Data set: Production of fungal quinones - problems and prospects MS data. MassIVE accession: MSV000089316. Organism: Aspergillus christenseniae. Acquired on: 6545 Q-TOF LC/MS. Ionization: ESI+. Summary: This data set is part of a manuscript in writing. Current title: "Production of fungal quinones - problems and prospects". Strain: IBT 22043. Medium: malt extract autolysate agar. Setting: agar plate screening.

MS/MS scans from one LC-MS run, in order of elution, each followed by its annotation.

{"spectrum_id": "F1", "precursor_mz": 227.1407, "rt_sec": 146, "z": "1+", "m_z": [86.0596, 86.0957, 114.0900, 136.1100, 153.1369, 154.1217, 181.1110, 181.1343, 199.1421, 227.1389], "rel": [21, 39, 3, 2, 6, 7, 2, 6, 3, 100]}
Ion C11H19N2O3+, likely [M+H]+ of C11H18N2O3; structure open. Likely class: Carboxylic acids and derivatives. (p = 0.96).
Peaks: 86.0596 C4H8NO+; 86.0957 C5H12N+; 114.0900 C6H12NO+; 153.1369 C9H17N2+ loss of C2H2O3; 154.1217 C9H16NO+ loss of C2H3NO2; 199.1421 C10H19N2O2+ loss of CO; 227.1389 C11H19N2O3+ precursor
Structure candidates for C11H18N2O3 [M+H]+, most likely first: 27% CC(C)CC1NC(=O)C2C(O)CCN2C1=O; 12% cyclo(L-Leu-L-4-Hyp), CC(C)CC1NC(=O)C2CC(O)CN2C1=O; 9% cyclo(2-Hydroxy-Pro-Leu), CC(C)CC1NC(=O)C2(O)CCCN2C1=O; 6% CCC(C)C1NC(=O)C2C(O)CCN2C1=O; 6% CC(C)CC1N=C(O)C2CCC(O)N2C1=O; 40% something else

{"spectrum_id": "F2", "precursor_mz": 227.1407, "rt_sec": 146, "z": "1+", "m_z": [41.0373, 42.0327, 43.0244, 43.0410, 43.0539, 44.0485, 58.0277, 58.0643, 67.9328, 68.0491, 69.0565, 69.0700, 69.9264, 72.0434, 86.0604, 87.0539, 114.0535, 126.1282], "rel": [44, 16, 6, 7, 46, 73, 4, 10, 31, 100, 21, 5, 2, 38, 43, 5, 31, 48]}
Ion C11H19N2O3+, likely [M+H]+ of C11H18N2O3; structure open. Likely class: Carboxylic acids and derivatives. (p = 0.92).
Peaks: 42.0327 C2H4N+; 43.0539 C3H7+; 44.0485 C2H6N+; 58.0277 C2H4NO+; 58.0643 C3H8N+; 68.0491 C4H6N+; 69.0700 C5H9+; 72.0434 C3H6NO+; 86.0604 C4H8NO+; 87.0539 C3H7N2O+; 114.0535 C5H8NO2+
Structure candidates for C11H18N2O3 [M+H]+, most likely first: 35% cyclo(L-Leu-L-4-Hyp), CC(C)CC1NC(=O)C2CC(O)CN2C1=O; 6% CC(C)CC1NC(=O)C2C(O)CCN2C1=O; 6% CC(C)CC1N=C(O)C2CCC(O)N2C1=O; 53% something else

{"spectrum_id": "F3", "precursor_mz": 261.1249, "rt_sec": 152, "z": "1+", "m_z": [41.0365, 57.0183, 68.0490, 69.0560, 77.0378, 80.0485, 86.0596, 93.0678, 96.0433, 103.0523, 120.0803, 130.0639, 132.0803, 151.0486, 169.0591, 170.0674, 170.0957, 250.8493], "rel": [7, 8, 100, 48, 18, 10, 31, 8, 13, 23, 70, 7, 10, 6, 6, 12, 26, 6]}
Ion C14H17N2O3+, likely [M+H]+ of C14H16N2O3; structure open. Likely class: Carboxylic acids and derivatives. (p = 0.95).
Peaks: 68.0490 C4H6N+; 77.0378 C6H5+; 80.0485 C5H6N+; 86.0596 C4H8NO+; 96.0433 C5H6NO+; 120.0803 C8H10N+; 130.0639 C9H8N+; 132.0803 C9H10N+; 151.0486 C7H7N2O2+; 169.0591 C7H9N2O3+ loss of C7H8; 170.0674 C7H10N2O3+•; 170.0957 C12H12N+ loss of C2H5NO3
Structure candidates for C14H16N2O3 [M+H]+, most likely first: 43% cyclo(Phe-4-Hyp), O=C1C(Cc2ccccc2)N=C(O)C2CC(O)CN12; 21% cyclo(-L-Phe-D-6-Hyp), O=C1C(Cc2ccccc2)N=C(O)C2(O)CCCN12; 7% O=C1NC(Cc2ccccc2)C(=O)N2CCC(O)C12; 6% 3S-hydroxylcyclo(S-Pro-S-Phe), O=C1NC(Cc2ccccc2)C(=O)N2C(O)CCC12; 23% something else

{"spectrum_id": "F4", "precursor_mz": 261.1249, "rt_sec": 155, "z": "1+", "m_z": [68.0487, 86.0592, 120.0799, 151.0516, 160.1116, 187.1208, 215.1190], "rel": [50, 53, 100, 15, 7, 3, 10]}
Ion C14H17N2O3+, likely [M+H]+ of C14H16N2O3; structure open. Likely class: Carboxylic acids and derivatives. (p = 0.94).
Peaks: 68.0487 C4H6N+; 86.0592 C4H8NO+; 120.0799 C8H10N+; 160.1116 C11H14N+
Structure candidates for C14H16N2O3 [M+H]+, most likely first: 25% cyclo(Phe-4-Hyp), O=C1C(Cc2ccccc2)N=C(O)C2CC(O)CN12; 21% cyclo(-L-Phe-D-6-Hyp), O=C1C(Cc2ccccc2)N=C(O)C2(O)CCCN12; 15% 3S-hydroxylcyclo(S-Pro-S-Phe), O=C1NC(Cc2ccccc2)C(=O)N2C(O)CCC12; 39% something else

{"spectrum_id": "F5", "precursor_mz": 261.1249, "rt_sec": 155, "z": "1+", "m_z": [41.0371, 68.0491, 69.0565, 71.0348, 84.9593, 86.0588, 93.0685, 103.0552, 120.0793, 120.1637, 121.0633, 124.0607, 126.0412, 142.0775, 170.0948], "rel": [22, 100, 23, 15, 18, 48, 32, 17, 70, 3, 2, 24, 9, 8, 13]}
Ion C14H17N2O3+, likely [M+H]+ of C14H16N2O3; structure open. Likely class: Carboxylic acids and derivatives. (p = 0.94).
Peaks: 68.0491 C4H6N+; 86.0588 C4H8NO+; 93.0685 C7H9+; 120.0793 C8H10N+; 170.0948 C12H12N+ loss of C2H5NO3
Structure candidates for C14H16N2O3 [M+H]+, most likely first: 42% cyclo(Phe-4-Hyp), O=C1C(Cc2ccccc2)N=C(O)C2CC(O)CN12; 21% cyclo(-L-Phe-D-6-Hyp), O=C1C(Cc2ccccc2)N=C(O)C2(O)CCCN12; 7% O=C1NC(Cc2ccccc2)C(=O)N2CCC(O)C12; 6% 3S-hydroxylcyclo(S-Pro-S-Phe), O=C1NC(Cc2ccccc2)C(=O)N2C(O)CCC12; 24% something else

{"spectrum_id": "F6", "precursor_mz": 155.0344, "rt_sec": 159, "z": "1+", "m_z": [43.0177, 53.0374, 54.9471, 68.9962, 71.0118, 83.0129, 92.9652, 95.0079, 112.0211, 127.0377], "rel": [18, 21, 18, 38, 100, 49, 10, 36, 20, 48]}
Ion C7H7O4+, likely [M+H]+ of C7H6O4; structure open. (p = 0.89).
Peaks: 43.0177 C2H3O+; 53.0374 C4H5+; 68.9962 C3HO2+ loss of C4H6O2; 71.0118 C3H3O2+ loss of C4H4O2; 83.0129 C4H3O2+ loss of C3H4O2; 127.0377 C6H7O3+ loss of CO
Structure candidates for C7H6O4 [M+H]+, most likely first: 17% 2-(3-hydroxy-4-oxopyran-2-yl)acetaldehyde, O=CCc1occc(=O)c1O; 10% 3-methyl-4-oxopyran-2-carboxylic acid, Cc1c(C(=O)O)occc1=O; 4% Cc1oc(C=O)cc(=O)c1O (in silico); 69% something else

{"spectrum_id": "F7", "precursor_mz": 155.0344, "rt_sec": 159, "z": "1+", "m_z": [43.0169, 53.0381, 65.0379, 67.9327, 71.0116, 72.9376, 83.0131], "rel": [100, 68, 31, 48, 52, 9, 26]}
Ion C7H7O4+, likely [M+H]+ of C7H6O4; structure open. (p = 0.91).
Peaks: 43.0169 C2H3O+; 53.0381 C4H5+; 65.0379 C5H5+ loss of C2H2O4; 71.0116 C3H3O2+ loss of C4H4O2; 83.0131 C4H3O2+ loss of C3H4O2
Structure candidates for C7H6O4 [M+H]+, most likely first: 23% 3-methyl-4-oxopyran-2-carboxylic acid, Cc1c(C(=O)O)occc1=O; 9% Cc1occc(=O)c1C(=O)O (in silico); 5% 2-acetyl-3-hydroxypyran-4-one, CC(=O)c1occc(=O)c1O; 63% something else

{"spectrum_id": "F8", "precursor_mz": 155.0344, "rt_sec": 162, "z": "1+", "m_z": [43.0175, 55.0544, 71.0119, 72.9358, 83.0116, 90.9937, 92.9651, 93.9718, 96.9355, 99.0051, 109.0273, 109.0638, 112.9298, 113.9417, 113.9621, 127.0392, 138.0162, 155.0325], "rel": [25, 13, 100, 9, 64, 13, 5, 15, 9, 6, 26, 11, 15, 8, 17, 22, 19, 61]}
Composition C7H7O4+; not identified further. (p = 0.97).
Peaks: 43.0175 C2H3O+; 55.0544 C4H7+ loss of C3O4; 71.0119 C3H3O2+ loss of C4H4O2; 83.0116 C4H3O2+ loss of C3H4O2; 109.0273 C6H5O2+ loss of CH2O2; 155.0325 C7H7O4+ precursor

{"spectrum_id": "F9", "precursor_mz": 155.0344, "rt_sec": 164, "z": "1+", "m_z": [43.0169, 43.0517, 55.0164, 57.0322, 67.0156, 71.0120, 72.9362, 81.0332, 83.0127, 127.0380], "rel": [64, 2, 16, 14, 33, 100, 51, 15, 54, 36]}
Composition C7H7O4+; not identified further. (p = 0.95).
Peaks: 43.0169 C2H3O+; 57.0322 C3H5O+ loss of C4H2O3; 71.0120 C3H3O2+ loss of C4H4O2; 81.0332 C5H5O+ loss of C2H2O3; 83.0127 C4H3O2+ loss of C3H4O2; 127.0380 C6H7O3+ loss of CO
Structure candidates for C7H6O4 [M+H]+, most likely first: 17% 2-(3-hydroxy-4-oxopyran-2-yl)acetaldehyde, O=CCc1occc(=O)c1O; 12% Terreic acid, CC1=C(O)C(=O)C2OC2C1=O; 7% 4-oxo-6,8-dioxabicyclo[3.2.1]oct-2-ene-2-carbaldehyde, O=CC1=CC(=O)C2OCC1O2; 64% something else

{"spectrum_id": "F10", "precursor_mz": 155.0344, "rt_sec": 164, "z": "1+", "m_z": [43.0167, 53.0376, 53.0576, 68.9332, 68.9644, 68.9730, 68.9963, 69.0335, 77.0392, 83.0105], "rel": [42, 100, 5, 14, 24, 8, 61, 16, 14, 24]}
Composition C7H7O4+; not identified further. (p = 0.98).
Peaks: 43.0167 C2H3O+; 53.0376 C4H5+; 68.9963 C3HO2+ loss of C4H6O2; 69.0335 C4H5O+ loss of C3H2O3
Structure candidates for C7H6O4 [M+H]+, most likely first: 17% Cc1c2c(O)cc(O)c1OO2; 6% 2,4-Dihydroxybenzoic acid, O=C(O)c1ccc(O)cc1O; 77% something else

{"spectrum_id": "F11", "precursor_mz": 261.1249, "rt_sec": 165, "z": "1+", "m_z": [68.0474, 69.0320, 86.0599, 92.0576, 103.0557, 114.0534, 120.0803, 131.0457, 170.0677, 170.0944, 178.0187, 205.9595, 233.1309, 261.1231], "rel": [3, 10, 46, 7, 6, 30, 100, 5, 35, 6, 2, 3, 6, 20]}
[M+H]+ of C14H16N2O3. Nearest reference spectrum cyclo(Phe-4-Hyp), O=C1NC(Cc2ccccc2)C(=O)N2CC(O)CC12; the fit is partial, so an isomer is as likely. The isomer cyclo(-L-Phe-D-6-Hyp) (O=C1C(Cc2ccccc2)NC(=O)C2(O)CCCN12) fits about as well. Class: Carboxylic acids and derivatives.
Peaks: 114.0534 C5H8NO2+; 120.0803 C8H10N+; 170.0677 C7H10N2O3+•; 261.1231 C14H17N2O3+ precursor

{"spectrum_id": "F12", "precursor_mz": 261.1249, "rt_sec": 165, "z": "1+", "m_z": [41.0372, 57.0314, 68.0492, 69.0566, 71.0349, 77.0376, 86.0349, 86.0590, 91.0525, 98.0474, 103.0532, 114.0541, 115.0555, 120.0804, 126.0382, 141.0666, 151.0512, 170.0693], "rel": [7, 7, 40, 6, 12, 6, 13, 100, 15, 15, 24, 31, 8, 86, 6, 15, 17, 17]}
Ion C14H17N2O3+, likely [M+H]+ of C14H16N2O3; structure open. Likely class: Carboxylic acids and derivatives. (p = 0.97).
Peaks: 68.0492 C4H6N+; 77.0376 C6H5+; 86.0590 C4H8NO+; 103.0532 C8H7+; 114.0541 C5H8NO2+; 120.0804 C8H10N+
Structure candidates for C14H16N2O3 [M+H]+, most likely first: 44% cyclo(Phe-4-Hyp), O=C1C(Cc2ccccc2)N=C(O)C2CC(O)CN12; 21% cyclo(-L-Phe-D-6-Hyp), O=C1C(Cc2ccccc2)N=C(O)C2(O)CCCN12; 7% O=C1NC(Cc2ccccc2)C(=O)N2CCC(O)C12; 6% 3S-hydroxylcyclo(S-Pro-S-Phe), O=C1NC(Cc2ccccc2)C(=O)N2C(O)CCC12; 22% something else

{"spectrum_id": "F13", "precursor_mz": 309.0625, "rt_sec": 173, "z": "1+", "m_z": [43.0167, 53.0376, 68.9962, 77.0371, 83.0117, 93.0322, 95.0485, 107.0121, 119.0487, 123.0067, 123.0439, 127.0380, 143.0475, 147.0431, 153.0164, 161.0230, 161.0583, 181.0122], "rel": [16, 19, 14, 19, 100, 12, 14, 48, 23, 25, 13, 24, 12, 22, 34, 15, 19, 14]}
Ion C14H13O8+, likely [M+H]+ of C14H12O8; structure open. (p = 0.92).
Peaks: 43.0167 C2H3O+; 53.0376 C4H5+; 68.9962 C3HO2+; 77.0371 C6H5+; 83.0117 C4H3O2+; 93.0322 C6H5O+; 95.0485 C6H7O+; 119.0487 C8H7O+; 123.0439 C7H7O2+; 127.0380 C6H7O3+; 143.0475 C10H7O+; 147.0431 C9H7O2+; 153.0164 C7H5O4+; 161.0230 C9H5O3+; 161.0583 C10H9O2+; 181.0122 C8H5O5+

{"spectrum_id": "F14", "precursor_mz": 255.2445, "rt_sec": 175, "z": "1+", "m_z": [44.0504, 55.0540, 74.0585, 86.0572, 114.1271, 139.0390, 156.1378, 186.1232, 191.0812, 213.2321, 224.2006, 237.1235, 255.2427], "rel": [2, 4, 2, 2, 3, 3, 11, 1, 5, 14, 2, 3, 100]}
Composition C15H31N2O+; not identified further. (p = 0.94).
Peaks: 55.0540 C4H7+; 114.1271 C7H16N+; 156.1378 C9H18NO+ loss of C6H13N; 213.2321 C13H29N2+ loss of C2H2O; 224.2006 C14H26NO+ loss of CH5N; 255.2427 C15H31N2O+ precursor

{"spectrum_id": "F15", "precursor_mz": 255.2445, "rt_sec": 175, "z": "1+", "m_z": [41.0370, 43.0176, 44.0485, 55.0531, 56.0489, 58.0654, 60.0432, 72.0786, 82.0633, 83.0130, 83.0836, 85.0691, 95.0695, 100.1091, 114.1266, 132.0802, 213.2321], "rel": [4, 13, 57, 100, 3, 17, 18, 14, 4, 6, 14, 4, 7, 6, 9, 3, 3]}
Ion C15H31N2O+, likely [M+H]+ of C15H30N2O; structure open. (p = 0.95).
Peaks: 43.0176 C2H3O+; 44.0485 C2H6N+; 55.0531 C4H7+; 58.0654 C3H8N+; 60.0432 C2H6NO+; 114.1266 C7H16N+

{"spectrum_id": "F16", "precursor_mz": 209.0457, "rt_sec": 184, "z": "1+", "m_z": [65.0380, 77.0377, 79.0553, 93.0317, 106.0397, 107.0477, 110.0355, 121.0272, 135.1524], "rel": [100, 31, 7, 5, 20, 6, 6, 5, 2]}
Best ion formula, uncertain: C10H9O5+. (p = 0.80).
Peaks: 65.0380 C5H5+; 77.0377 C6H5+; 106.0397 C7H6O+•; 107.0477 C7H7O+; 121.0272 C7H5O2+ loss of C3H4O3

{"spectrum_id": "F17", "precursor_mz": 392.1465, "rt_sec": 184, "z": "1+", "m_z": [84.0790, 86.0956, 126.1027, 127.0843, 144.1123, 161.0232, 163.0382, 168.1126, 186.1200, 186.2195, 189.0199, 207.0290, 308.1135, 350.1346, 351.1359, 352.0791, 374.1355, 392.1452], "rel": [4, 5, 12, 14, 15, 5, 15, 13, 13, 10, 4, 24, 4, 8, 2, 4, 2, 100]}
Unassigned.

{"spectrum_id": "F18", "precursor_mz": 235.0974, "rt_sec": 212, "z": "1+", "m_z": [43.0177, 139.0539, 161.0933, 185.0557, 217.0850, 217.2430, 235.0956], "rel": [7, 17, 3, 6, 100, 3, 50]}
Ion C13H15O4+, likely [M+H]+ of C13H14O4; structure open. (p = 0.81).
Peaks: 43.0177 C2H3O+; 139.0539 C11H7+ loss of C2H8O4; 217.0850 C13H13O3+ loss of H2O; 235.0956 C13H15O4+ precursor

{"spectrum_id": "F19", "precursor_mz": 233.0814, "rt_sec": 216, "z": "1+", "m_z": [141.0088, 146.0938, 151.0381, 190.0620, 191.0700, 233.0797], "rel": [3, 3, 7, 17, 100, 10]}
Ion C13H13O4+, likely [M+H]+ of C13H12O4; structure open. Likely class: Benzopyrans. (p = 0.99).
Peaks: 151.0381 C8H7O3+ loss of C5H6O; 190.0620 C11H10O3+•; 191.0700 C11H11O3+ loss of C2H2O; 233.0797 C13H13O4+ precursor
Structure candidates for C13H12O4 [M+H]+, most likely first: 22% Aloesone, CC(=O)Cc1cc(=O)c2c(C)cc(O)cc2o1; 6% 2-acetonyl-5-hydroxy-7-methyl chromone, CC(=O)Cc1cc(=O)c2c(O)cc(C)cc2o1; 72% something else

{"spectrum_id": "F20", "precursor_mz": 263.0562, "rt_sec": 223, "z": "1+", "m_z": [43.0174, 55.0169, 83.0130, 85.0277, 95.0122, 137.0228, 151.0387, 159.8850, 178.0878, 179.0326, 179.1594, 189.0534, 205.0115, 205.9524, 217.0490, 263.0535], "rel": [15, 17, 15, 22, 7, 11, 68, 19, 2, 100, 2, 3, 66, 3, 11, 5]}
Ion C13H11O6+, likely [M+H]+ of C13H10O6; structure open. (p = 0.80).
Peaks: 43.0174 C2H3O+; 55.0169 C3H3O+; 83.0130 C4H3O2+; 85.0277 C4H5O2+; 95.0122 C5H3O2+; 137.0228 C7H5O3+; 151.0387 C8H7O3+; 179.0326 C9H7O4+ loss of C4H4O2; 217.0490 C12H9O4+ loss of CH2O2; 263.0535 C13H11O6+ precursor
Structure candidates for C13H10O6 [M+H]+, most likely first: 23% CC1=CC(=O)C(=Cc2c(O)cc(C)oc2=O)C(=O)O1; 5% Erubescenschromone A, CC1=CC(=O)C2(COc3cc(O)c(O)cc3C2=O)O1; 72% something else
